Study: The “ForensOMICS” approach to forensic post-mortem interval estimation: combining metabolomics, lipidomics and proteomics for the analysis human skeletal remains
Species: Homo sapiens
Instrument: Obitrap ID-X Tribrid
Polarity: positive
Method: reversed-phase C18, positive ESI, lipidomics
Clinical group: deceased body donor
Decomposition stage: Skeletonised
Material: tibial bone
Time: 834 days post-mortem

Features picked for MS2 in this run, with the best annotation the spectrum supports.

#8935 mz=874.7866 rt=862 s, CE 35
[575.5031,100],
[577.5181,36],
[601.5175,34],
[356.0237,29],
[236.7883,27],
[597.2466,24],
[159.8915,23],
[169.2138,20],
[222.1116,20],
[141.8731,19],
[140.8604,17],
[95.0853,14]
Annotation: Ion formula C55H104NO6+; adduct and structure open. Class: Glycerolipids.
Peaks: 601.5175: C39H69O4+; 577.5181: C37H69O4+; 575.5031: C37H67O4+; 222.1116: C12H16NO3+; 95.0853: C7H11+

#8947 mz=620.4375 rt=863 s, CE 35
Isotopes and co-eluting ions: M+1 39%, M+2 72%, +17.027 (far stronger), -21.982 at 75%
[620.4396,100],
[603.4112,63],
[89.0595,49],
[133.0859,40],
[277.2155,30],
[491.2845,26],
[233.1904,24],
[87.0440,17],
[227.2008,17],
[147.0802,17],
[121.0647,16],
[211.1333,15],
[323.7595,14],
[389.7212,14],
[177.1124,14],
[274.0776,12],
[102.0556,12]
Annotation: Ion C32H62NO10+, likely [M+NH4]+ of C32H58O10; structure open.
Candidates for C32H58O10 [M+NH4]+, with the chance of each: Igepal CA, CC(C)(C)CC(C)(C)c1ccc(OCCOCCOCCOCCOCCOCCOCCOCCOCCO)cc1 29%; CCCCCCCCc1ccc(OCCOCCOCCOCCOCCOCCOCCOCCOCCO)cc1 17%; CCCCCCCCc1ccccc1OCCOCCOCCOCCOCCOCCOCCOCCOCCO 3%; something else 51%
Peaks: 620.4396: C32H62NO10+ precursor; 603.4112: C32H59O10+ (NH3 lost); 491.2845: C24H43O10+; 277.2155: C18H29O2+; 233.1904: C16H25O+; 227.2008: C14H27O2+; 211.1333: C12H19O3+; 177.1124: C8H17O4+; 147.0802: C10H11O+; 121.0647: C8H9O+; 89.0595: C4H9O2+; 87.0440: C4H7O2+

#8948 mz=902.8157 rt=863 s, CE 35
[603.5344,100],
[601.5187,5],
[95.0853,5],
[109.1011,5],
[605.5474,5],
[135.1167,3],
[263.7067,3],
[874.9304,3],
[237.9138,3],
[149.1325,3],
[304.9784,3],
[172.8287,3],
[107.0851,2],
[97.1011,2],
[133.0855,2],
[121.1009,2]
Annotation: Ion formula probably C57H108NO6+.
Peaks: 603.5344: C39H71O4+; 601.5187: C39H69O4+; 109.1011: C8H13+; 95.0853: C7H11+

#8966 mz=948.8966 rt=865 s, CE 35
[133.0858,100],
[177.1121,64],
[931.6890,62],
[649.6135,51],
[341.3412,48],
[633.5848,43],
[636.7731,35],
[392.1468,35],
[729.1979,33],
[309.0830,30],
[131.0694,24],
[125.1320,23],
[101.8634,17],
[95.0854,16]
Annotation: Ion formula probably C60H118NO6+.
Peaks: 649.6135: C42H81O4+; 341.3412: C22H45O2+; 131.0694: C6H11O3+; 125.1320: C9H17+; 95.0854: C7H11+

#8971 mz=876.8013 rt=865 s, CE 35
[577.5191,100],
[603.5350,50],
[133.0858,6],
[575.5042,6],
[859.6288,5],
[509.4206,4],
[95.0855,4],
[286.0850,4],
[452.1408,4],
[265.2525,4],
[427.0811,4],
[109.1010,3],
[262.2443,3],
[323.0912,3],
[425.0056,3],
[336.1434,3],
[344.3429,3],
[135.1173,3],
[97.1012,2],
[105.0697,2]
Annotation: Ion C55H106NO6+, likely [M+NH4]+ of C55H102O6; structure open.
Peaks: 603.5350: C39H71O4+; 577.5191: C37H69O4+; 575.5042: C37H67O4+; 509.4206: C31H57O5+

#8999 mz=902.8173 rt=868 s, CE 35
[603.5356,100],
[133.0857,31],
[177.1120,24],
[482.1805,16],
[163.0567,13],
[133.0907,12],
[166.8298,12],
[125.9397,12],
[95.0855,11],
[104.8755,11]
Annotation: Ion C57H108NO6+, likely [M+NH4]+ of C57H104O6; structure open. Class: Glycerolipids.
Peaks: 603.5356: C39H71O4+; 95.0855: C7H11+

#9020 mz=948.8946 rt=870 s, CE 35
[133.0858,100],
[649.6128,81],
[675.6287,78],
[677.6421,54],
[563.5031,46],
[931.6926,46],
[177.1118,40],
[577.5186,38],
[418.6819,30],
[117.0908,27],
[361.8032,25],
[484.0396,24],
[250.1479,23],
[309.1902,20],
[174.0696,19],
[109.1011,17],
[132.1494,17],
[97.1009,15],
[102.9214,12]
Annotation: Ion C60H118NO6+, likely [M+NH4]+ of C60H114O6; structure open. Class: Glycerolipids.
Peaks: 677.6421: C44H85O4+; 675.6287: C44H83O4+; 649.6128: C42H81O4+; 577.5186: C37H69O4+; 563.5031: C36H67O4+; 117.0908: C6H13O2+; 109.1011: C8H13+; 97.1009: C7H13+

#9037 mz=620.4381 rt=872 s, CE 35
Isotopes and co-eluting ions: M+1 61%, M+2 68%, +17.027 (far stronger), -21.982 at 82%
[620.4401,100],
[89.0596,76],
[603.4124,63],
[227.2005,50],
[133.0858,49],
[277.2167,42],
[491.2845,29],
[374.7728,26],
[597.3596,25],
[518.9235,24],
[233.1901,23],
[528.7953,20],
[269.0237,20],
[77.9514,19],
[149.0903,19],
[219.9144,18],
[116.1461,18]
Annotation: Ion C32H62NO10+, likely [M+NH4]+ of C32H58O10; structure open.
Candidates for C32H58O10 [M+NH4]+, with the chance of each: Igepal CA, CC(C)(C)CC(C)(C)c1ccc(OCCOCCOCCOCCOCCOCCOCCOCCOCCO)cc1 28%; CCCCCCCCc1ccc(OCCOCCOCCOCCOCCOCCOCCOCCOCCO)cc1 17%; CCCCCCCCc1ccccc1OCCOCCOCCOCCOCCOCCOCCOCCOCCO 3%; something else 52%
Peaks: 620.4401: C32H62NO10+ precursor; 491.2845: C24H43O10+; 277.2167: C18H29O2+; 233.1901: C16H25O+; 227.2005: C14H27O2+; 89.0596: C4H9O2+
